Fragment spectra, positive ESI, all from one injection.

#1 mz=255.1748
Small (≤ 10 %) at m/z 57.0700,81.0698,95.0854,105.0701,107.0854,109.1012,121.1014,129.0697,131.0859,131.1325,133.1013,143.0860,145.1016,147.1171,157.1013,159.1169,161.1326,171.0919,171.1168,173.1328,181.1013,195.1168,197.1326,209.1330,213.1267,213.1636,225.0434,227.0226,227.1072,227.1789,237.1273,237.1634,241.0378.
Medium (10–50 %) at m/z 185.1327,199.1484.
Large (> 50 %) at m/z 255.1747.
Ion formula C18H23O+; adduct and structure open. tR 20.0 min.
Fragment ions: m/z 255.1747 precursor; m/z 237.1634 C18H21+ (loss of H2O); m/z 227.1789 C17H23+ (loss of CO); m/z 213.1636 C16H21+ (loss of C2H2O); m/z 213.1267 C15H17O+ (loss of C3H6); m/z 209.1330 C16H17+ (loss of C2H6O); m/z 199.1484 C15H19+ (loss of C3H4O); m/z 197.1326 C15H17+ (loss of C3H6O); m/z 195.1168 C15H15+ (loss of C3H8O); m/z 185.1327 C14H17+ (loss of C4H6O); m/z 181.1013 C14H13+ (loss of C4H10O); m/z 173.1328 C13H17+ (loss of C5H6O); m/z 171.1168 C13H15+ (loss of C5H8O); m/z 161.1326 C12H17+ (loss of C6H6O); m/z 159.1169 C12H15+ (loss of C6H8O); m/z 157.1013 C12H13+ (loss of C6H10O); m/z 147.1171 C11H15+; m/z 145.1016 C11H13+; m/z 143.0860 C11H11+; m/z 133.1013 C10H13+; m/z 131.0859 C10H11+; m/z 129.0697 C10H9+; m/z 121.1014 C9H13+; m/z 109.1012 C8H13+; m/z 107.0854 C8H11+; m/z 105.0701 C8H9+; m/z 95.0854 C7H11+; m/z 81.0698 C6H9+; m/z 57.0700 C4H9+

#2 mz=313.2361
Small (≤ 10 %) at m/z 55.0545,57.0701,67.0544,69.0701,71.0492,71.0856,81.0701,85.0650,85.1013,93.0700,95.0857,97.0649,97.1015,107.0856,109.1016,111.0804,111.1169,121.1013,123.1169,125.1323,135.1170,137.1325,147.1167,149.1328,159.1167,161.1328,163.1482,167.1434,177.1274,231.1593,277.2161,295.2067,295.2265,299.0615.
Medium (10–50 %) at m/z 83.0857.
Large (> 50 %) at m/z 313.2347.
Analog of FA 16:1; mass difference +58.0055, +C2H2O2. Ion C18H33O4+, neutral C18H32O4. The formula is firmer than the structure. tR 20.2 min.
Fragment ions: m/z 313.2347 precursor; m/z 295.2265 C18H31O3+ (loss of H2O); m/z 277.2161 C18H29O2+ (loss of 2 H2O); m/z 167.1434 C11H19O+; m/z 163.1482 C12H19+; m/z 149.1328 C11H17+; m/z 137.1325 C10H17+; m/z 135.1170 C10H15+; m/z 125.1323 C9H17+; m/z 123.1169 C9H15+; m/z 121.1013 C9H13+; m/z 111.1169 C8H15+; m/z 111.0804 C7H11O+; m/z 109.1016 C8H13+; m/z 107.0856 C8H11+; m/z 97.1015 C7H13+; m/z 97.0649 C6H9O+; m/z 95.0857 C7H11+; m/z 93.0700 C7H9+; m/z 85.1013 C6H13+; m/z 85.0650 C5H9O+; m/z 83.0857 C6H11+; m/z 81.0701 C6H9+; m/z 71.0856 C5H11+; m/z 71.0492 C4H7O+; m/z 69.0701 C5H9+; m/z 67.0544 C5H7+; m/z 57.0701 C4H9+; m/z 55.0545 C4H7+

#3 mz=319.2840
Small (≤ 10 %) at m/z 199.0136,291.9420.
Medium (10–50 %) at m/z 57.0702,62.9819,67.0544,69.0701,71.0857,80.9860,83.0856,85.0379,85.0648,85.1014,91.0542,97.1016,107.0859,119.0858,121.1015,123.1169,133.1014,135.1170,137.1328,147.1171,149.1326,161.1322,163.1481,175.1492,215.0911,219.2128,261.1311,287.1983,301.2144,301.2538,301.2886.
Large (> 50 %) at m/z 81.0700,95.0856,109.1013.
C18H39O4+; most likely C18H38O4 as [M+H]+. No structure assigned. tR 20.5 min.
Fragment ions: m/z 175.1492 C13H19+; m/z 163.1481 C12H19+; m/z 161.1322 C12H17+; m/z 149.1326 C11H17+; m/z 147.1171 C11H15+; m/z 137.1328 C10H17+; m/z 135.1170 C10H15+; m/z 133.1014 C10H13+; m/z 123.1169 C9H15+; m/z 121.1015 C9H13+; m/z 119.0858 C9H11+; m/z 109.1013 C8H13+; m/z 107.0859 C8H11+; m/z 97.1016 C7H13+; m/z 95.0856 C7H11+; m/z 91.0542 C7H7+; m/z 85.1014 C6H13+; m/z 85.0648 C5H9O+; m/z 83.0856 C6H11+; m/z 81.0700 C6H9+; m/z 71.0857 C5H11+; m/z 69.0701 C5H9+; m/z 67.0544 C5H7+; m/z 57.0702 C4H9+

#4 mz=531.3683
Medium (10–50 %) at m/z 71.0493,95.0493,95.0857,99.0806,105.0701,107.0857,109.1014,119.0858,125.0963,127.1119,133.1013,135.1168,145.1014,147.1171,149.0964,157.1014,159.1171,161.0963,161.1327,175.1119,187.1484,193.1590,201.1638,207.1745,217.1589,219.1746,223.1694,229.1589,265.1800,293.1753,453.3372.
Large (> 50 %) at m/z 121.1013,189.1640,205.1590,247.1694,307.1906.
Ion formula C32H51O6+; adduct and structure open. tR 20.8 min.
Fragment ions: m/z 453.3372 C30H45O3+ (loss of C2H6O3); m/z 307.1906 C18H27O4+; m/z 293.1753 C17H25O4+; m/z 265.1800 C16H25O3+; m/z 247.1694 C16H23O2+; m/z 229.1589 C16H21O+; m/z 223.1694 C14H23O2+; m/z 219.1746 C15H23O+; m/z 217.1589 C15H21O+; m/z 207.1745 C14H23O+; m/z 205.1590 C14H21O+; m/z 201.1638 C15H21+; m/z 193.1590 C13H21O+; m/z 189.1640 C14H21+; m/z 187.1484 C14H19+; m/z 175.1119 C12H15O+; m/z 161.1327 C12H17+; m/z 161.0963 C11H13O+; m/z 159.1171 C12H15+; m/z 157.1014 C12H13+; m/z 149.0964 C10H13O+; m/z 147.1171 C11H15+; m/z 145.1014 C11H13+; m/z 135.1168 C10H15+; m/z 133.1013 C10H13+; m/z 127.1119 C8H15O+; m/z 125.0963 C8H13O+; m/z 121.1013 C9H13+; m/z 119.0858 C9H11+; m/z 109.1014 C8H13+; m/z 107.0857 C8H11+; m/z 105.0701 C8H9+; m/z 99.0806 C6H11O+; m/z 95.0857 C7H11+; m/z 95.0493 C6H7O+; m/z 71.0493 C4H7O+

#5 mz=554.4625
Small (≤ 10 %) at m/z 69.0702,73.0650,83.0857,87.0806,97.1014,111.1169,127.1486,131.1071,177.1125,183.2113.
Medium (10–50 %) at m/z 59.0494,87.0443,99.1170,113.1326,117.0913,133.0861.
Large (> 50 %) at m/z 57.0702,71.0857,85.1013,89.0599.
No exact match. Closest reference: Polidocanol, CCCCCCCCCCCCOCCOCCOCCOCCOCCOCCOCCOCCOCCO ([M+NH4]+ 600.4681), shifted by -46.0055 (-CH2O2). Formula C29H60O8, [M+NH4]+. Treat the relationship as a lead only. tR 21.0 min.
Fragment ions: m/z 131.1071 C7H15O2+; m/z 127.1486 C9H19+; m/z 117.0913 C6H13O2+; m/z 113.1326 C8H17+; m/z 111.1169 C8H15+; m/z 99.1170 C7H15+; m/z 97.1014 C7H13+; m/z 87.0806 C5H11O+; m/z 87.0443 C4H7O2+; m/z 85.1013 C6H13+; m/z 83.0857 C6H11+; m/z 73.0650 C4H9O+; m/z 71.0857 C5H11+; m/z 69.0702 C5H9+; m/z 57.0702 C4H9+

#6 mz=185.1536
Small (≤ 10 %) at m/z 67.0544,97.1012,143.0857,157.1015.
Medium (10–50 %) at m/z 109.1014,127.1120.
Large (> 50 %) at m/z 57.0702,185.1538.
Ion formula C11H21O2+; adduct and structure open. Likely class: Fatty Acyls. tR 21.5 min.
Fragment ions: m/z 185.1538 precursor; m/z 127.1120 C8H15O+ (loss of C3H6O); m/z 109.1014 C8H13+ (loss of C3H8O2); m/z 67.0544 C5H7+; m/z 57.0702 C4H9+

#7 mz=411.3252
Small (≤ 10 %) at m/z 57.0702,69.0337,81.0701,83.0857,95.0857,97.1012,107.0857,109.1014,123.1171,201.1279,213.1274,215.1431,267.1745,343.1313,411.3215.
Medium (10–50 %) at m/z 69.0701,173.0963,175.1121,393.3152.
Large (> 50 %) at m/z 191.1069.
C28H43O2+; most likely C28H42O2 as [M+H]+. No structure assigned. Likely class: Steroids and steroid derivatives. tR 22.4 min.
Ranked candidates: 44% CC(C)C(C)C=CC(C)C1CCC2C3=C(CCC21C)C1(C)CCC(O)CC1=CC3=O as [M+H]+; 4% Ergosterol peroxide, CC(C)C(C)C=CC(C)C1CCC2C1(C)CCC1C23C=CC2(CC(O)CCC12C)OO3 as [M+H-H2O]+; 52% none of these
Fragment ions: m/z 393.3152 C28H41O+ (loss of H2O); m/z 215.1431 C15H19O+; m/z 213.1274 C15H17O+; m/z 191.1069 C12H15O2+; m/z 175.1121 C12H15O+; m/z 173.0963 C12H13O+; m/z 123.1171 C9H15+; m/z 109.1014 C8H13+; m/z 83.0857 C6H11+; m/z 81.0701 C6H9+; m/z 69.0701 C5H9+; m/z 69.0337 C4H5O+; m/z 57.0702 C4H9+

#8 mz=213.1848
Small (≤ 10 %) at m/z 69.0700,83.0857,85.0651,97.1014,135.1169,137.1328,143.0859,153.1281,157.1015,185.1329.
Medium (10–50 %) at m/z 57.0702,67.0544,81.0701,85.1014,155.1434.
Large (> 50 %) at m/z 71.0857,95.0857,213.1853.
Ion formula C13H25O2+; adduct and structure open. Likely class: Fatty Acyls. tR 22.5 min.
Fragment ions: m/z 213.1853 precursor; m/z 155.1434 C10H19O+ (loss of C3H6O); m/z 137.1328 C10H17+ (loss of C3H8O2); m/z 135.1169 C10H15+ (loss of C3H10O2); m/z 95.0857 C7H11+; m/z 85.1014 C6H13+; m/z 83.0857 C6H11+; m/z 81.0701 C6H9+; m/z 71.0857 C5H11+; m/z 69.0700 C5H9+; m/z 67.0544 C5H7+; m/z 57.0702 C4H9+

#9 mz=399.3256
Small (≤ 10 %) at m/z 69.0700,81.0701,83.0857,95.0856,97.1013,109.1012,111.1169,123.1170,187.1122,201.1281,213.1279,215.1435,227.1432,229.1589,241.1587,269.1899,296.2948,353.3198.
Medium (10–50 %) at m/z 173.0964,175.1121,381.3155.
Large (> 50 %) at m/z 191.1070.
C27H43O2+; most likely C27H42O2 as [M+H]+. No structure assigned. Likely class: Steroids and steroid derivatives. tR 22.5 min.
Ranked candidates for C27H42O2 [M+H]+: 44% CC(C)CCCC(C)C1CCC2C3=C(CCC21C)C1(C)CCC(O)CC1=CC3=O; 6% CC1=C(C=CC2=CCCC3(C)C2CCC3C(C)CCCC(C)C)CC(O)CC1=O; 50% none of these
Fragment ions: m/z 381.3155 C27H41O+ (loss of H2O); m/z 241.1587 C17H21O+; m/z 229.1589 C16H21O+; m/z 227.1432 C16H19O+; m/z 215.1435 C15H19O+; m/z 213.1279 C15H17O+; m/z 201.1281 C14H17O+; m/z 191.1070 C12H15O2+; m/z 187.1122 C13H15O+; m/z 175.1121 C12H15O+; m/z 173.0964 C12H13O+; m/z 109.1012 C8H13+; m/z 97.1013 C7H13+; m/z 95.0856 C7H11+; m/z 69.0700 C5H9+

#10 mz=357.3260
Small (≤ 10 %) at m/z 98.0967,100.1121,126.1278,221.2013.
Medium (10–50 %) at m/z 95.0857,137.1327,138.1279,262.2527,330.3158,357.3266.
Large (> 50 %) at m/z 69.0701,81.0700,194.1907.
C24H41N2+; most likely C24H40N2 as [M+H]+. No structure assigned. tR 22.9 min.
Fragment ions: m/z 357.3266 precursor; m/z 330.3158 C23H40N+ (loss of HCN); m/z 262.2527 C18H32N+ (loss of C6H9N); m/z 194.1907 C13H24N+; m/z 138.1279 C9H16N+; m/z 137.1327 C10H17+; m/z 98.0967 C6H12N+; m/z 95.0857 C7H11+; m/z 81.0700 C6H9+; m/z 69.0701 C5H9+

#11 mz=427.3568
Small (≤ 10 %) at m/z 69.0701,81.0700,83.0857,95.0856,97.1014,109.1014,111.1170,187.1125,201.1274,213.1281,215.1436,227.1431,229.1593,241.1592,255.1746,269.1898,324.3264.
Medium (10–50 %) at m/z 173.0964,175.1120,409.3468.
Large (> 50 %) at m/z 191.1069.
C29H47O2+; most likely C29H46O2 as [M+H]+. No structure assigned. Likely class: Steroids and steroid derivatives. tR 23.4 min.
Ranked candidates for C29H46O2 [M+H]+: 31% CCC(CCC(C)C1CCC2C3=C(CCC21C)C1(C)CCC(O)CC1=CC3=O)C(C)C; 69% none of these
Fragment ions: m/z 409.3468 C29H45O+ (loss of H2O); m/z 241.1592 C17H21O+; m/z 229.1593 C16H21O+; m/z 227.1431 C16H19O+; m/z 215.1436 C15H19O+; m/z 213.1281 C15H17O+; m/z 201.1274 C14H17O+; m/z 191.1069 C12H15O2+; m/z 175.1120 C12H15O+; m/z 173.0964 C12H13O+; m/z 97.1014 C7H13+; m/z 95.0856 C7H11+; m/z 83.0857 C6H11+; m/z 69.0701 C5H9+

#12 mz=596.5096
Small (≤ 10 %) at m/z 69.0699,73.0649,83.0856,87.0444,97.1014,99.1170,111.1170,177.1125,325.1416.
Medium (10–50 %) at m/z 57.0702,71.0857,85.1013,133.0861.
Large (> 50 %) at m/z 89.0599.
C32H70NO8+; most likely C32H66O8 as [M+NH4]+. No structure assigned. Likely class: Organooxygen compounds. tR 24.0 min.
Ranked candidates for C32H66O8 [M+NH4]+: 51% CCCCCCCCCCCCCCCCCCOCCOCCOCCOCCOCCOCCOCCO; 49% none of these
Fragment ions: m/z 111.1170 C8H15+; m/z 97.1014 C7H13+; m/z 85.1013 C6H13+; m/z 83.0856 C6H11+; m/z 73.0649 C4H9O+; m/z 71.0857 C5H11+; m/z 57.0702 C4H9+

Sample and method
Mass spectrometer: Q Exactive HF
Sample: extract: solid-phase extraction (HLB disk), acetonitrile/water 10:90; material: river surface water; method: LC-HRMS Q Exactive HF, positive mode; setting: river, Luxembourg monitoring
Data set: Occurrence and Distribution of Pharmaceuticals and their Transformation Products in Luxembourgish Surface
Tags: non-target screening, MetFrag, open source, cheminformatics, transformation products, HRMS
